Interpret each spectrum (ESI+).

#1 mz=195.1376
79.055 84 C6H7+
81.070 82 C6H9+
91.055 199 C7H7+
93.070 289 C7H9+
95.050 100 C6H7O+
105.070 71 C8H9+ loss of C4H10O2
107.086 175 C8H11+ loss of C4H8O2
109.065 190 C7H9O+ loss of C5H10O
113.964 86
135.117 252 C10H15+ loss of C2H4O2
137.060 144 C8H9O2+ loss of C4H10
139.075 164 C8H11O2+ loss of C4H8
163.112 135 C11H15O+ loss of CH4O
195.138 999 C12H19O2+ precursor
-> Ion formula C12H19O2+; adduct and structure open. Estimated probability 1.00. Elutes at 13.9 min.

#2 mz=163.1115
55.055 103 C4H7+
79.055 171 C6H7+ loss of C5H8O
81.070 105 C6H9+ loss of C5H6O
91.055 290 C7H7+ loss of C4H8O
93.070 233 C7H9+ loss of C4H6O
95.050 105 C6H7O+ loss of C5H8
105.070 296 C8H9+ loss of C3H6O
107.086 329 C8H11+ loss of C3H4O
117.070 112 C9H9+ loss of C2H6O
130.078 129 C10H10+•
135.080 482 C9H11O+ loss of C2H4
135.117 209 C10H15+ loss of CO
145.101 458 C11H13+ loss of H2O
163.112 999 C11H15O+ precursor
-> Ion formula C11H15O+; adduct and structure open. Estimated probability 1.00. Elutes at 13.9 min.

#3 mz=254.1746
55.055 210 C4H7+
83.050 88 C5H7O+
91.055 87 C7H7+
93.070 142 C7H9+
95.086 69 C7H11+
107.086 155 C8H11+
111.044 725 C6H7O2+
125.060 279 C7H9O2+
135.081 141 C9H11O+
135.117 196 C10H15+
145.101 123 C11H13+
163.112 267 C11H15O+ loss of C3H9NO2
181.122 999 C11H17O2+ loss of C3H7NO
213.148 92 C12H21O3+ loss of C2H3N
-> Ion formula C14H24NO3+; adduct and structure open. Another ion of the same compound would help confirm this. Estimated probability 0.98. Elutes at 13.9 min.

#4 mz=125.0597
53.039 29
56.050 29
69.070 31 C5H9+ loss of C2O2
70.066 25
71.013 173 C3H3O2+ loss of C4H6
77.039 37 C6H5+ loss of CH4O2
79.055 77 C6H7+ loss of CH2O2
83.061 24
84.081 23
95.050 95 C6H7O+ loss of CH2O
97.065 738 C6H9O+ loss of CO
107.049 53 C7H7O+ loss of H2O
125.060 999 C7H9O2+ precursor
-> Ion formula C7H9O2+; adduct and structure open. Estimated probability 1.00. Elutes at 13.9 min.

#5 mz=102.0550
56.965 721
57.034 38
60.045 999 C2H6NO+ loss of C2H2O
61.029 55 C2H5O2+ loss of C2H3N
70.013 166
70.928 33
79.018 195
85.029 104 C4H5O2+ loss of NH3
90.960 36
91.030 36
-> Ion formula C4H8NO2+; adduct and structure open. Class: Carboxylic acids and derivatives. Estimated probability 0.99. Elutes at 13.9 min.

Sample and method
Species: Arabidopsis thaliana
Mass spectrometer: Q Exactive
Sample: time: 6 h after wounding; method: C18 reverse phase, positive ESI, Q Exactive; treatment: wounding; material: leaves; genotype: wild type (Col); extract: methanol-water (1:1); setting: far-red enriched light
Study: Athaliana WT mutant 0-6h positive mode
Repository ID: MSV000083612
